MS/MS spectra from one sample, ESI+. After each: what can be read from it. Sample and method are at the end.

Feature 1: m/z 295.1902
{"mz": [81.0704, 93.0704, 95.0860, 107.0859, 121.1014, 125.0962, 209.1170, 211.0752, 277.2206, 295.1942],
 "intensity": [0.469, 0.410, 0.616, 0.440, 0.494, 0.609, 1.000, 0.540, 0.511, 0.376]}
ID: Likely formula C17H26O4 ([M+H]+, ion C17H27O4+). Confidence 0.80. Observed at 4.4 min.
Peak assignments: 81.0704: C6H9+ | 93.0704: C7H9+ | 95.0860: C7H11+ | 107.0859: C8H11+ | 209.1170: C12H17O3+ (loss of C5H10O) | 295.1942: C17H27O4+ (precursor)

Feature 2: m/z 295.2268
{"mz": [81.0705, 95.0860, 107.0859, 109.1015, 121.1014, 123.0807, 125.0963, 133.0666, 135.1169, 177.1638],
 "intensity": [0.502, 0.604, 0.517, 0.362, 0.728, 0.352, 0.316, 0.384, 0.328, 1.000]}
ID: Likely formula C18H30O3 ([M+H]+, ion C18H31O3+). Confidence 0.94. Observed at 4.5 min.
Peak assignments: 81.0705: C6H9+ | 95.0860: C7H11+ | 107.0859: C8H11+ | 109.1015: C8H13+ | 135.1169: C10H15+ | 177.1638: C13H21+

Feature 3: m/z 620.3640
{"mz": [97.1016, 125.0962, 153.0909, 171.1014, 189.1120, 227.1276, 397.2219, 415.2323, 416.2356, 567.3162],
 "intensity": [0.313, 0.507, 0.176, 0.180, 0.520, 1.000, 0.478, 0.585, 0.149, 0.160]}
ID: Best ion formula, uncertain: C30H54NO12+. Observed at 4.9 min.
Peak assignments: 97.1016: C7H13+ | 153.0909: C9H13O2+ | 171.1014: C9H15O3+ | 189.1120: C9H17O4+ | 227.1276: C12H19O4+ | 397.2219: C21H33O7+ | 415.2323: C21H35O8+ | 567.3162: C30H47O10+ (loss of 2 H2O + NH3)

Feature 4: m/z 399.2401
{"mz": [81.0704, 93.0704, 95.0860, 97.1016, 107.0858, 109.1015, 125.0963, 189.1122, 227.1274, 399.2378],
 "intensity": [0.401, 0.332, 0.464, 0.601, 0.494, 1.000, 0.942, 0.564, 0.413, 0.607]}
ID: Ion formula C21H35O7+; adduct and structure open. Confidence 0.94. Observed at 4.5 min.
Peak assignments: 81.0704: C6H9+ | 93.0704: C7H9+ | 95.0860: C7H11+ | 97.1016: C7H13+ | 107.0858: C8H11+ | 109.1015: C8H13+ | 189.1122: C9H17O4+ | 227.1274: C12H19O4+ | 399.2378: C21H35O7+ (precursor)

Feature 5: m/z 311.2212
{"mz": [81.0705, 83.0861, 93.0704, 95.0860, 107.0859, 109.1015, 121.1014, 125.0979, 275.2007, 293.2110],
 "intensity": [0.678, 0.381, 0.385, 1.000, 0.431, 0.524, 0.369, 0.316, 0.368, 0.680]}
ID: Ion formula C18H31O4+; adduct and structure open. Class: Fatty Acyls. Confidence 1.00. Observed at 5.0 min.
Peak assignments: 81.0705: C6H9+ | 83.0861: C6H11+ | 93.0704: C7H9+ | 95.0860: C7H11+ | 107.0859: C8H11+ | 109.1015: C8H13+ | 275.2007: C18H27O2+ (loss of 2 H2O) | 293.2110: C18H29O3+ (loss of H2O)

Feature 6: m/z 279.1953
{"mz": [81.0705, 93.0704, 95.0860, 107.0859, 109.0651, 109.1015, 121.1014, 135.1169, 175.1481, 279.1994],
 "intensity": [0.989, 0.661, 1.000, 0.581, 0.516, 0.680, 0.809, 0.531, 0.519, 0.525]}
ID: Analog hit: 5-hydroxyculmorin | CC1(C)C(O)CCC2(C)C3C(O)CC2(C)C(O)C31 | [M+H-H2O]+ | delta +42.0106 | +C2H2O. Ion formula C17H27O3+. The link is tentative. Observed at 4.5 min.
Peak assignments: 81.0705: C6H9+ | 93.0704: C7H9+ | 95.0860: C7H11+ | 107.0859: C8H11+ | 109.0651: C7H9O+ | 109.1015: C8H13+ | 135.1169: C10H15+ | 175.1481: C13H19+

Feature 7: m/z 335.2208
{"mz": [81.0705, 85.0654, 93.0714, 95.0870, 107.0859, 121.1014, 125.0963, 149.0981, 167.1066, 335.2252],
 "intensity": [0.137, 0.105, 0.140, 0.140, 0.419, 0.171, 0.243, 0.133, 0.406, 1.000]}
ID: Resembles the [M+H-H2O]+ spectrum of FA 18:3;O2 (m/z 293.2111); the precursor differs by +C2H2O. That gives C20H31O4+. The link is tentative. Observed at 4.4 min.
Peak assignments: 81.0705: C6H9+ | 85.0654: C5H9O+ | 107.0859: C8H11+ | 167.1066: C10H15O2+ | 335.2252: C20H31O4+ (precursor)

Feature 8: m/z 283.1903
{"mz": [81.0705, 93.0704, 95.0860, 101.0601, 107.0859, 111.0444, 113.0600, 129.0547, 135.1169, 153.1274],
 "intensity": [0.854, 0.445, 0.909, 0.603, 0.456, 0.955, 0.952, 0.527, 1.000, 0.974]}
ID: Ion formula C16H27O4+; adduct and structure open. Confidence 0.98. Observed at 4.7 min.
Peak assignments: 81.0705: C6H9+ | 93.0704: C7H9+ | 95.0860: C7H11+ | 101.0601: C5H9O2+ | 107.0859: C8H11+ | 111.0444: C6H7O2+ | 113.0600: C6H9O2+ | 129.0547: C6H9O3+ | 135.1169: C10H15+ | 153.1274: C10H17O+

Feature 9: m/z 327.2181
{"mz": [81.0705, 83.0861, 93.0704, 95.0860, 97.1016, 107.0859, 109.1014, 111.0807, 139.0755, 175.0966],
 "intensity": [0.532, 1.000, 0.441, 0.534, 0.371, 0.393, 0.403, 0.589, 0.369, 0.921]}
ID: Ion formula C18H31O5+; adduct and structure open. This ion alone may not settle the call. Confidence 0.96. Observed at 4.8 min.
Peak assignments: 81.0705: C6H9+ | 83.0861: C6H11+ | 93.0704: C7H9+ | 95.0860: C7H11+ | 97.1016: C7H13+ | 107.0859: C8H11+ | 109.1014: C8H13+ | 111.0807: C7H11O+ | 139.0755: C8H11O2+ | 175.0966: C8H15O4+

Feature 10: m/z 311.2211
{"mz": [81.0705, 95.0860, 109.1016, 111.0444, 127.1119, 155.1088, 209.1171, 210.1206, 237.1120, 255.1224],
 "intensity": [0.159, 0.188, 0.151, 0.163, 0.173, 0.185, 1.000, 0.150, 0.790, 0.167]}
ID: Ion formula C18H31O4+; adduct and structure open. Confidence 0.99. Observed at 4.6 min.
Peak assignments: 81.0705: C6H9+ | 95.0860: C7H11+ | 109.1016: C8H13+ | 111.0444: C6H7O2+ | 127.1119: C8H15O+ | 209.1171: C12H17O3+

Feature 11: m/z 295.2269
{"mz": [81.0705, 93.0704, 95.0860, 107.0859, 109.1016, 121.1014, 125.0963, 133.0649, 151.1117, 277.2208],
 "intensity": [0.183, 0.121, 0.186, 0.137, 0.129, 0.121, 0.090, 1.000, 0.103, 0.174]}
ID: Ion formula C18H31O3+; adduct and structure open. Confidence 1.00. Observed at 4.9 min.
Peak assignments: 81.0705: C6H9+ | 93.0704: C7H9+ | 95.0860: C7H11+ | 107.0859: C8H11+ | 109.1016: C8H13+ | 133.0649: C9H9O+ | 151.1117: C10H15O+

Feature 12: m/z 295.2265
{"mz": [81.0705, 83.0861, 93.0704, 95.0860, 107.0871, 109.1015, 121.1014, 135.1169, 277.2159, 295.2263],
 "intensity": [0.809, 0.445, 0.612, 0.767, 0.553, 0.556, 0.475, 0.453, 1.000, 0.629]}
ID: Ion formula C18H31O3+; adduct and structure open. Confidence 1.00. Observed at 4.9 min.
Peak assignments: 81.0705: C6H9+ | 83.0861: C6H11+ | 93.0704: C7H9+ | 95.0860: C7H11+ | 109.1015: C8H13+ | 135.1169: C10H15+ | 277.2159: C18H29O2+ (loss of H2O) | 295.2263: C18H31O3+ (precursor)

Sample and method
Listed for the study as a whole: Homo sapiens, environmental samples
Instrument: Orbitrap (Q-Exactive)
Study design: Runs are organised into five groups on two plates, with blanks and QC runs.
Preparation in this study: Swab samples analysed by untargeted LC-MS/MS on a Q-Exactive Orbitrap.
This injection: material: swab
Accession: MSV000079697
